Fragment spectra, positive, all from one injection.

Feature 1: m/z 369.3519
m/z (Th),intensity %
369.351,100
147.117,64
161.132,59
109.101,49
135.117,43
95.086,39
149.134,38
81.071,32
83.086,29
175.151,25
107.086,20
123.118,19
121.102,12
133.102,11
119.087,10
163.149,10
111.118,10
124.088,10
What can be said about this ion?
The ion is C27H45+. Likely class: Steroids and steroid derivatives. Eluted at 2.7 min.
Assigned peaks: 81.071 C6H9+; 83.086 C6H11+; 95.086 C7H11+; 107.086 C8H11+; 109.101 C8H13+; 111.118 C8H15+; 121.102 C9H13+; 123.118 C9H15+; 133.102 C10H13+; 135.117 C10H15+; 147.117 C11H15+; 161.132 C12H17+; 163.149 C12H19+; 369.351 precursor

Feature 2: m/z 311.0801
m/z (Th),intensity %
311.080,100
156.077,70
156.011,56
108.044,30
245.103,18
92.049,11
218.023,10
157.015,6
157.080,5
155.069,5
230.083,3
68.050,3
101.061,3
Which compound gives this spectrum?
Sulfadimethoxine, C12H14N4O4S, [M+H]+, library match (level 2). SMILES c1cc(S(=O)(=O)Nc2cc(OC)nc(OC)n2)ccc1N Could also be Sulfadoxine (COc1ncnc(NS(=O)(=O)c2ccc(N)cc2)c1OC). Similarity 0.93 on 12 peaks. Eluted at 3.1 min.
Assigned peaks: 92.049 C6H6N+; 108.044 C6H6NO+; 156.011 C6H6NO2S+; 156.077 C6H10N3O2+; 218.023 C6H8N3O4S+ loss of C6H7N; 245.103 C12H13N4O2+ loss of H2O2S; 311.080 precursor

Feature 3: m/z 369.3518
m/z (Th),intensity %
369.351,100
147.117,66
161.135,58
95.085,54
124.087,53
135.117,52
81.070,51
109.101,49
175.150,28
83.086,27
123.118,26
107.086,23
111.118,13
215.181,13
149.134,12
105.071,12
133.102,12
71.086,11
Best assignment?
The ion is C27H45+. Eluted at 3.8 min.
Structure candidates, most likely first: Cholestan-3-One, CC(C)CCCC(C)C1CCC2C3CCC4CC(=O)CCC4(C)C3CCC12C as [M+H-H2O]+: 0.18; 5-beta-cholestan-3-beta,6-beta-diol, CC(C)CCCC(C)C1CCC2C3CC(O)C4CC(O)CCC4(C)C3CCC12C as [M+H-2H2O]+: 0.07; 5beta-cholestane-3alpha,7alpha-diol, CC(C)CCCC(C)C1CCC2C3C(O)CC4CC(O)CCC4(C)C3CCC12C as [M+H-2H2O]+: 0.06; 5alpha-Hydroxycholesterol, CC(C)CCCC(C)C1CCC2C3CCC4(O)CC(O)CCC4(C)C3CCC12C as [M+H-2H2O]+: 0.06; CC(C)CCCC(C)C1CCC2C3CCC4CC(O)CC(O)C4(C)C3CCC12C as [M+H-2H2O]+: 0.05; not listed: 0.58
Assigned peaks: 71.086 C5H11+; 81.070 C6H9+; 83.086 C6H11+; 95.085 C7H11+; 105.071 C8H9+; 107.086 C8H11+; 109.101 C8H13+; 111.118 C8H15+; 133.102 C10H13+; 135.117 C10H15+; 147.117 C11H15+; 215.181 C16H23+; 369.351 precursor

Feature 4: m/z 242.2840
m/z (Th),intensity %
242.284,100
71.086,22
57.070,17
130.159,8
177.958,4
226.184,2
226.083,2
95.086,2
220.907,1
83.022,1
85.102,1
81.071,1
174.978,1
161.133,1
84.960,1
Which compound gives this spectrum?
The ion is C16H36N+. Likely class: Organonitrogen compounds. Eluted at 4.4 min.
Assigned peaks: 57.070 C4H9+; 71.086 C5H11+; 85.102 C6H13+; 130.159 C8H20N+; 242.284 precursor

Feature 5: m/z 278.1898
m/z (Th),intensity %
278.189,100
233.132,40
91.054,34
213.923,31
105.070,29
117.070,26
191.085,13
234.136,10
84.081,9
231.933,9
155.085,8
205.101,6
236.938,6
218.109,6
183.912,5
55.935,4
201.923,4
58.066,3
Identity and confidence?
The ion is C20H24N+. Eluted at 4.0 min.
Assigned peaks: 58.066 C3H8N+; 84.081 C5H10N+; 91.054 C7H7+; 105.070 C8H9+; 117.070 C9H9+; 155.085 C12H11+; 191.085 C15H11+ loss of C5H13N; 205.101 C16H13+ loss of C4H11N; 218.109 C17H14+•; 233.132 C18H17+ loss of C2H7N; 278.189 precursor

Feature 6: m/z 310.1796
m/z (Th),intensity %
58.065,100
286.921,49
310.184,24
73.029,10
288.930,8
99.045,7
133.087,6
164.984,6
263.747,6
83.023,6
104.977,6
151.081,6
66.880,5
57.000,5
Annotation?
The ion is C20H24NO2+. Eluted at 2.5 min.
Assigned peaks: 58.065 C3H8N+; 73.029 C3H5O2+; 99.045 C5H7O2+; 310.184 precursor

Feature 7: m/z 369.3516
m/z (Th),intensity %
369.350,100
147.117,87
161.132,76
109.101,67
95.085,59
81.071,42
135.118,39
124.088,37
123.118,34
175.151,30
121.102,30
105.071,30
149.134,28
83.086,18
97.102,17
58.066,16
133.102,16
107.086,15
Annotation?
The ion is C27H45+. Eluted at 3.1 min.
Assigned peaks: 81.071 C6H9+; 83.086 C6H11+; 95.085 C7H11+; 97.102 C7H13+; 105.071 C8H9+; 107.086 C8H11+; 109.101 C8H13+; 133.102 C10H13+; 147.117 C11H15+; 161.132 C12H17+; 369.350 precursor

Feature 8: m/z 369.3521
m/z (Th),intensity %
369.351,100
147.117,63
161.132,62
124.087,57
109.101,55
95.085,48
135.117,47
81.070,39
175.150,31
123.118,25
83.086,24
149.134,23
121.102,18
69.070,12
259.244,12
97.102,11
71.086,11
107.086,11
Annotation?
The ion is C27H45+. Eluted at 4.3 min.
Structure candidates, most likely first: Cholestan-3-One, CC(C)CCCC(C)C1CCC2C3CCC4CC(=O)CCC4(C)C3CCC12C as [M+H-H2O]+: 0.18; 5-beta-cholestan-3-beta,6-beta-diol, CC(C)CCCC(C)C1CCC2C3CC(O)C4CC(O)CCC4(C)C3CCC12C as [M+H-2H2O]+: 0.07; 5beta-cholestane-3alpha,7alpha-diol, CC(C)CCCC(C)C1CCC2C3C(O)CC4CC(O)CCC4(C)C3CCC12C as [M+H-2H2O]+: 0.06; 5alpha-Hydroxycholesterol, CC(C)CCCC(C)C1CCC2C3CCC4(O)CC(O)CCC4(C)C3CCC12C as [M+H-2H2O]+: 0.06; CC(C)CCCC(C)C1CCC2C3CCC4CC(O)CC(O)C4(C)C3CCC12C as [M+H-2H2O]+: 0.05; not listed: 0.58
Assigned peaks: 69.070 C5H9+; 71.086 C5H11+; 81.070 C6H9+; 83.086 C6H11+; 95.085 C7H11+; 97.102 C7H13+; 107.086 C8H11+; 109.101 C8H13+; 121.102 C9H13+; 123.118 C9H15+; 135.117 C10H15+; 147.117 C11H15+; 161.132 C12H17+; 369.351 precursor

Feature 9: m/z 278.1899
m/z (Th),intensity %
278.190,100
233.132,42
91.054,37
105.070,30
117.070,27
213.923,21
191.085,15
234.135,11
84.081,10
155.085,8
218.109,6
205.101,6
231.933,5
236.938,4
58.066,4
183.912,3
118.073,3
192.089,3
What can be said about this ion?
The ion is C20H24N+. Eluted at 3.9 min.
Assigned peaks: 58.066 C3H8N+; 84.081 C5H10N+; 91.054 C7H7+; 105.070 C8H9+; 117.070 C9H9+; 155.085 C12H11+; 191.085 C15H11+ loss of C5H13N; 205.101 C16H13+ loss of C4H11N; 218.109 C17H14+•; 233.132 C18H17+ loss of C2H7N; 278.190 precursor

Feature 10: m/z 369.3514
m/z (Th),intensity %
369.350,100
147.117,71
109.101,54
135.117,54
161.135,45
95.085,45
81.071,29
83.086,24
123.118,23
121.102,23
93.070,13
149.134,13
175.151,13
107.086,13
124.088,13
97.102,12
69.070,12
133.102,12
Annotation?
The ion is C27H45+. Likely class: Steroids and steroid derivatives. Eluted at 2.8 min.
Assigned peaks: 69.070 C5H9+; 81.071 C6H9+; 83.086 C6H11+; 93.070 C7H9+; 95.085 C7H11+; 97.102 C7H13+; 107.086 C8H11+; 109.101 C8H13+; 133.102 C10H13+; 135.117 C10H15+; 147.117 C11H15+; 369.350 precursor

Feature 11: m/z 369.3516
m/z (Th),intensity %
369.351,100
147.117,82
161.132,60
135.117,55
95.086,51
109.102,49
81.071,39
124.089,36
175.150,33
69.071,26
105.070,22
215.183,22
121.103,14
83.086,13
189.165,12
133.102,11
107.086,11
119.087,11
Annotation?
The ion is C27H45+. Likely class: Steroids and steroid derivatives. Eluted at 3.2 min.
Assigned peaks: 69.071 C5H9+; 81.071 C6H9+; 83.086 C6H11+; 95.086 C7H11+; 105.070 C8H9+; 107.086 C8H11+; 133.102 C10H13+; 135.117 C10H15+; 147.117 C11H15+; 161.132 C12H17+; 369.351 precursor

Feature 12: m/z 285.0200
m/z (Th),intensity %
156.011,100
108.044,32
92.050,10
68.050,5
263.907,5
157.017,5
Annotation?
Sulfachloropyridazine, Nc1ccc(S(=O)(=O)Nc2ccc(Cl)nn2)cc1; C10H9ClN4O2S, [M+H]+. No standard was run. Eluted at 2.6 min.
Structure candidates for C10H9ClN4O2S [M+H]+, most likely first: Sulfachloropyridazine, Nc1ccc(S(=O)(=O)Nc2ccc(Cl)nn2)cc1: 0.90; Sulfaclozine, Nc1ccc(S(=O)(=O)Nc2cncc(Cl)n2)cc1: 0.04; not listed: 0.06
Assigned peaks: 68.050 C4H6N+; 92.050 C6H6N+; 108.044 C6H6NO+; 156.011 C6H6NO2S+

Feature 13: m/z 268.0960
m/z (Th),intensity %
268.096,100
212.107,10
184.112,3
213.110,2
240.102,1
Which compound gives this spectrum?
The ion is C16H14NO3+. May be an in-source fragment. Eluted at 4.6 min.
Assigned peaks: 184.112 C13H14N+ loss of C3O3; 212.107 C14H14NO+ loss of C2O2; 240.102 C15H14NO2+ loss of CO; 268.096 precursor

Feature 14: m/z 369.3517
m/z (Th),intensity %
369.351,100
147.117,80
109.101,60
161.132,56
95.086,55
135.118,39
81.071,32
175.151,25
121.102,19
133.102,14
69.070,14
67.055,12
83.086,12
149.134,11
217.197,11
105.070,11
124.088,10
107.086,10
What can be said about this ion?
The ion is C27H45+. Eluted at 2.5 min.
Assigned peaks: 67.055 C5H7+; 69.070 C5H9+; 81.071 C6H9+; 83.086 C6H11+; 95.086 C7H11+; 105.070 C8H9+; 107.086 C8H11+; 109.101 C8H13+; 121.102 C9H13+; 133.102 C10H13+; 147.117 C11H15+; 149.134 C11H17+; 161.132 C12H17+; 217.197 C16H25+; 369.351 precursor

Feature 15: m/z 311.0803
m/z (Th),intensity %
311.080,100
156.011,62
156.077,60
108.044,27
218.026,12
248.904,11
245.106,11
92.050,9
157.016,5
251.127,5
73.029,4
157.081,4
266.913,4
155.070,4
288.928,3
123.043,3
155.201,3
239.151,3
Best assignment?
Sulfadimethoxine, C12H14N4O4S, [M+H]+, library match (level 2). SMILES COc1cc(NS(=O)(=O)c2ccc(N)cc2)nc(OC)n1 Could also be Sulfadoxine (COc1ncnc(NS(=O)(=O)c2ccc(N)cc2)c1OC). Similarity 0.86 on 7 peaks. Eluted at 3.3 min.
Assigned peaks: 92.050 C6H6N+; 108.044 C6H6NO+; 155.070 C8H11O3+; 156.011 C6H6NO2S+; 156.077 C6H10N3O2+; 218.026 C11H8NO2S+ loss of CH7N3O2; 311.080 precursor

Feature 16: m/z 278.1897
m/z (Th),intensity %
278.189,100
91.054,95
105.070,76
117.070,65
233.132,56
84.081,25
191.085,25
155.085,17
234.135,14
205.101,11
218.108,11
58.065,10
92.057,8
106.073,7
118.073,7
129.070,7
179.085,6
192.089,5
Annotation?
Putatively Amitriptyline (C20H23N, [M+H]+): CN(C)CCC=C1c2ccccc2CCc2ccccc21. Eluted at 3.5 min.
Assigned peaks: 58.065 C3H8N+ dimethyliminium; 84.081 C5H10N+; 91.054 C7H7+ benzyl/tropylium; 105.070 C8H9+; 117.070 C9H9+; 129.070 C10H9+; 155.085 C12H11+; 179.085 C14H11+ loss of C6H13N; 191.085 C15H11+ loss of C5H13N; 205.101 C16H13+ loss of C4H11N; 218.108 C17H14+•; 233.132 C18H17+ loss of C2H7N; 278.189 precursor

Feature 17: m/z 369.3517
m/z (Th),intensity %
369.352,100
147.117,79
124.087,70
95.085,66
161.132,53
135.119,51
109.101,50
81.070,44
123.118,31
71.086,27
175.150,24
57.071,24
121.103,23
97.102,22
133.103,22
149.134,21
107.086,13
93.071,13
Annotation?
The ion is C27H45+. Eluted at 4.4 min.
Structure candidates, most likely first: Cholestan-3-One, CC(C)CCCC(C)C1CCC2C3CCC4CC(=O)CCC4(C)C3CCC12C as [M+H-H2O]+: 0.18; 5-beta-cholestan-3-beta,6-beta-diol, CC(C)CCCC(C)C1CCC2C3CC(O)C4CC(O)CCC4(C)C3CCC12C as [M+H-2H2O]+: 0.07; 5beta-cholestane-3alpha,7alpha-diol, CC(C)CCCC(C)C1CCC2C3C(O)CC4CC(O)CCC4(C)C3CCC12C as [M+H-2H2O]+: 0.06; 5alpha-Hydroxycholesterol, CC(C)CCCC(C)C1CCC2C3CCC4(O)CC(O)CCC4(C)C3CCC12C as [M+H-2H2O]+: 0.06; CC(C)CCCC(C)C1CCC2C3CCC4CC(O)CC(O)C4(C)C3CCC12C as [M+H-2H2O]+: 0.05; not listed: 0.58
Assigned peaks: 57.071 C4H9+; 71.086 C5H11+; 81.070 C6H9+; 93.071 C7H9+; 95.085 C7H11+; 97.102 C7H13+; 107.086 C8H11+; 109.101 C8H13+; 147.117 C11H15+; 161.132 C12H17+; 369.352 precursor

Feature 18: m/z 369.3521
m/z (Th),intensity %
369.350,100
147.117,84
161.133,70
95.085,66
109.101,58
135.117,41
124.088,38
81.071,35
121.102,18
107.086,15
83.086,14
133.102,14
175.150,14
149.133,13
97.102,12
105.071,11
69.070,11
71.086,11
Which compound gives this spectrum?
The ion is C27H45+. Eluted at 3.6 min.
Assigned peaks: 69.070 C5H9+; 71.086 C5H11+; 81.071 C6H9+; 83.086 C6H11+; 95.085 C7H11+; 97.102 C7H13+; 105.071 C8H9+; 107.086 C8H11+; 109.101 C8H13+; 121.102 C9H13+; 133.102 C10H13+; 135.117 C10H15+; 147.117 C11H15+; 149.133 C11H17+; 161.133 C12H17+; 369.350 precursor

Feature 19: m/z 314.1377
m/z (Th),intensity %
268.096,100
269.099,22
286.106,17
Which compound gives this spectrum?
[M+H]+ of C18H19NO4: Coumarin 314, CCOC(=O)c1cc2cc3c4c(c2oc1=O)CCCN4CCC3, or an isomer much like it. Eluted at 4.6 min.
Structure candidates for C18H19NO4 [M+H]+, most likely first: Coumarin 314, CCOC(=O)c1cc2cc3c4c(c2oc1=O)CCCN4CCC3: 0.49; not listed: 0.51
Assigned peaks: 268.096 C16H14NO3+ loss of C2H6O; 286.106 C16H16NO4+ loss of C2H4

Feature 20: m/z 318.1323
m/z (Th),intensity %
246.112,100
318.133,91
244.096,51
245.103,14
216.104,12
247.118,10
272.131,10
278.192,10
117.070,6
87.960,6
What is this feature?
C17H20NO5+; most likely C17H19NO5 as [M+H]+. No structure assigned. Eluted at 3.7 min.
Assigned peaks: 117.070 C9H9+; 244.096 C14H14NO3+ loss of C3H6O2; 245.103 C14H15NO3+•; 246.112 C14H16NO3+ loss of C3H4O2; 318.133 precursor

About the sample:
Instrument: Q Exactive
Preparation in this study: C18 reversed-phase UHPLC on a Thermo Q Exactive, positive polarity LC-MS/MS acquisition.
Run type: standard
Method: C18 RP-UHPLC, positive mode, Q Exactive
Project: ONR HumanStudy
Keywords: Sleep
